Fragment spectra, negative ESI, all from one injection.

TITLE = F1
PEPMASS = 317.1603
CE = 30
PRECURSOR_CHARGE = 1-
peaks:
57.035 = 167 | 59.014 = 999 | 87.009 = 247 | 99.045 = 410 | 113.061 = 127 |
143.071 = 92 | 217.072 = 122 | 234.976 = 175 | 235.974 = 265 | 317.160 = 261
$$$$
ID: Tentative composition C15H25O7-. (p = 0.84). Eluted at 104 s.
Peak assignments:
- 57.035: C3H5O-
- 59.014: C2H3O2-
- 87.009: C3H3O3-
- 99.045: C5H7O2-
- 113.061: C6H9O2-
- 143.071: C7H11O3-
- 217.072: C9H13O6-
- 317.160: precursor

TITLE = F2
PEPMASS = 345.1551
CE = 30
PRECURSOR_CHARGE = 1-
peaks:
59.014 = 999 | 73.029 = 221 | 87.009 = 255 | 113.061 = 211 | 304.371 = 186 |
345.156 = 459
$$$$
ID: Ion formula C16H25O8-; adduct and structure open. (p = 0.98). Eluted at 104 s.
Peak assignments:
- 59.014: C2H3O2-
- 73.029: C3H5O2-
- 87.009: C3H3O3-
- 113.061: C6H9O2-
- 345.156: precursor

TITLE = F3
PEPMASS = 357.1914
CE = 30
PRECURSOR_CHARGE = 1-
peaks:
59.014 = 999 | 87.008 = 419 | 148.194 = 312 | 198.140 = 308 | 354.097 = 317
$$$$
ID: Ion formula C18H29O7-; adduct and structure open. (p = 0.94). Eluted at 104 s.
Peak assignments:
- 59.014: C2H3O2-
- 87.008: C3H3O3-

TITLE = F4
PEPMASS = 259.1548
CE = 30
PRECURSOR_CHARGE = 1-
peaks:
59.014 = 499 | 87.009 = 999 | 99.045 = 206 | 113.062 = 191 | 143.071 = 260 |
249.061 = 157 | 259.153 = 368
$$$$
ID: Ion formula C13H23O5-; adduct and structure open. (p = 1.00). Eluted at 106 s.
Peak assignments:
- 59.014: C2H3O2-
- 87.009: C3H3O3-
- 99.045: C5H7O2-
- 113.062: C6H9O2-
- 143.071: C7H11O3-
- 259.153: precursor

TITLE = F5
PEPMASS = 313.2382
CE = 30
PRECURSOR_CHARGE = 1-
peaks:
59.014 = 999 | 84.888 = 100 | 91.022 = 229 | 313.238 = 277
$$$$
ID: Ion formula C18H33O4-; adduct and structure open. (p = 0.94). Eluted at 106 s.
Peak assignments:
- 59.014: C2H3O2-
- 313.238: precursor

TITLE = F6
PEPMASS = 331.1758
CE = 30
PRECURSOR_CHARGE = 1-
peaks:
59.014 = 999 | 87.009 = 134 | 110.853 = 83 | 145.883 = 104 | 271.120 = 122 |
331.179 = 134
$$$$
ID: Ion formula C16H27O7-; adduct and structure open. (p = 0.98). Eluted at 106 s.
Peak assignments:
- 59.014: C2H3O2-
- 87.009: C3H3O3-
- 271.120: C13H19O6- (C3H8O lost)
- 331.179: precursor

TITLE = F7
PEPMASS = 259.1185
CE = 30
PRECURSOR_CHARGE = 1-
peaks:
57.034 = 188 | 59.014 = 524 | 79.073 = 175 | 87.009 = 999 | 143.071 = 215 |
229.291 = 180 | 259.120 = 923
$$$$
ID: Ion formula C12H19O6-; adduct and structure open. (p = 0.99). Eluted at 107 s.
Peak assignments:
- 57.034: C3H5O-
- 59.014: C2H3O2-
- 87.009: C3H3O3-
- 143.071: C7H11O3-
- 259.120: precursor

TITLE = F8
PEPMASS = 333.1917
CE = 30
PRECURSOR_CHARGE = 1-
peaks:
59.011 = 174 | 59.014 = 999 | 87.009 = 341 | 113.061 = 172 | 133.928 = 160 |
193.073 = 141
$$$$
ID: Ion formula C16H29O7-; adduct and structure open. Another ion of the same compound would help confirm this. (p = 0.96). Eluted at 108 s.
Peak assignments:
- 59.014: C2H3O2-
- 87.009: C3H3O3-
- 113.061: C6H9O2-

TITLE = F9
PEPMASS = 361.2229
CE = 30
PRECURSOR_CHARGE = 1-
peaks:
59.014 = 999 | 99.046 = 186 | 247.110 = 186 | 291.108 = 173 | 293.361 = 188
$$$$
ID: Ion formula C18H33O7-; adduct and structure open. (p = 0.94). Eluted at 108 s.
Peak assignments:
- 59.014: C2H3O2-
- 99.046: C5H7O2-

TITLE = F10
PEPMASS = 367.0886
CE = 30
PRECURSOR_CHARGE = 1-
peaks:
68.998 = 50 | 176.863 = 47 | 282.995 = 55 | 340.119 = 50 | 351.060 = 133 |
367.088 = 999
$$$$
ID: No confident match or formula. Eluted at 109 s.

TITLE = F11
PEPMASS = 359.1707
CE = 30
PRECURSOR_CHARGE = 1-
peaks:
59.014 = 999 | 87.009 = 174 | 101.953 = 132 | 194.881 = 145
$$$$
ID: Ion formula C17H27O8-; adduct and structure open. (p = 0.91). Eluted at 109 s.
Peak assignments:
- 59.014: C2H3O2-
- 87.009: C3H3O3-

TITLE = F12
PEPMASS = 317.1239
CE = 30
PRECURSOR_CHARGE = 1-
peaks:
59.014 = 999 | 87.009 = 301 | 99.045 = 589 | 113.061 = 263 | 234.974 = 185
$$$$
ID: Ion formula C14H21O8-; adduct and structure open. (p = 0.98). Eluted at 109 s.
Peak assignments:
- 59.014: C2H3O2-
- 87.009: C3H3O3-
- 99.045: C5H7O2-
- 113.061: C6H9O2-

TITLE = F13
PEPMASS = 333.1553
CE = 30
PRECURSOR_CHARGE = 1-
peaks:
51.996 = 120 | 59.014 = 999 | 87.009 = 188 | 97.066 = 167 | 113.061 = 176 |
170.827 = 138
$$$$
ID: Ion formula C15H25O8-; adduct and structure open. (p = 0.93). Eluted at 110 s.
Peak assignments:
- 51.996: C3O-•
- 59.014: C2H3O2-
- 87.009: C3H3O3-
- 97.066: C6H9O-
- 113.061: C6H9O2-

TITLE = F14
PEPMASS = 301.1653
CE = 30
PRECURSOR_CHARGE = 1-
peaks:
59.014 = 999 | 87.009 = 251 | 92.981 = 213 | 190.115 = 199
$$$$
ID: Ion formula C15H25O6-; adduct and structure open. (p = 0.98). Eluted at 111 s.
Peak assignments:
- 59.014: C2H3O2-
- 87.009: C3H3O3-

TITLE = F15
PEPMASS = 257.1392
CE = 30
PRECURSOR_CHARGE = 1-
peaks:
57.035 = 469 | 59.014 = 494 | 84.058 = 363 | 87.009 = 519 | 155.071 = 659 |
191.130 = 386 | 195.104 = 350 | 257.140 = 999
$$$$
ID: Ion formula C13H21O5-; adduct and structure open. (p = 0.98). Eluted at 112 s.
Peak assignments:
- 57.035: C3H5O-
- 59.014: C2H3O2-
- 87.009: C3H3O3-
- 155.071: C8H11O3-
- 191.130: C9H19O4- (C4H2O lost)
- 257.140: precursor

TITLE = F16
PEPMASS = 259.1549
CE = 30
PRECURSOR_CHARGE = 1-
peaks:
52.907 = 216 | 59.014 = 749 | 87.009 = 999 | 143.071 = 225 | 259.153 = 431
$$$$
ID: Ion formula C13H23O5-; adduct and structure open. (p = 1.00). Eluted at 112 s.
Peak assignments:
- 59.014: C2H3O2-
- 87.009: C3H3O3-
- 143.071: C7H11O3-
- 259.153: precursor

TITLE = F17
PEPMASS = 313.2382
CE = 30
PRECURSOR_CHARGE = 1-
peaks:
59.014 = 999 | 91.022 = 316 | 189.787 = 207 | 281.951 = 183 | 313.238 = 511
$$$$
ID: Ion formula C18H33O4-; adduct and structure open. (p = 0.92). Eluted at 113 s.
Peak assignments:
- 59.014: C2H3O2-
- 313.238: precursor

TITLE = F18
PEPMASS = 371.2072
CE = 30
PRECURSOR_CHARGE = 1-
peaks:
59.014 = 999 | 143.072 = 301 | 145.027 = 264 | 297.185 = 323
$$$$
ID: Ion formula C19H31O7-; adduct and structure open. (p = 0.91). Eluted at 113 s.
Peak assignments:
- 59.014: C2H3O2-
- 143.072: C7H11O3-

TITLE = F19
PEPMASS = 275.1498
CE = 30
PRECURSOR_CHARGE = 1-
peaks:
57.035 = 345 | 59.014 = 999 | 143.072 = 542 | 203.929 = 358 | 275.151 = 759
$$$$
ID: Ion formula C13H23O6-; adduct and structure open. (p = 0.91). Eluted at 114 s.
Peak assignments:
- 57.035: C3H5O-
- 59.014: C2H3O2-
- 143.072: C7H11O3-
- 275.151: precursor

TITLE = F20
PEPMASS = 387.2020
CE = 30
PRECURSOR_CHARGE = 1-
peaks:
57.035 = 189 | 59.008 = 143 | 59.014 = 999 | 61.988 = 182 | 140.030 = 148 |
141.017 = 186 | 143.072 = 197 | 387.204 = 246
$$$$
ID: Ion formula C19H31O8-; adduct and structure open. (p = 0.99). Eluted at 114 s.
Peak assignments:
- 57.035: C3H5O-
- 59.014: C2H3O2-
- 143.072: C7H11O3-
- 387.204: precursor

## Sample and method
Source: Caenorhabditis elegans
Mass spectrometer: Thermo Orbitrap ID-X Tribrid
Run details: material: whole worms (day 1 adults); genotype: osm-8(dr170) mutant; time: day 1 adult; method: negative mode lipidomics, C18; medium: NGM plates with OP50, 51 mM NaCl; sample source: C.Elegans tissue
Title: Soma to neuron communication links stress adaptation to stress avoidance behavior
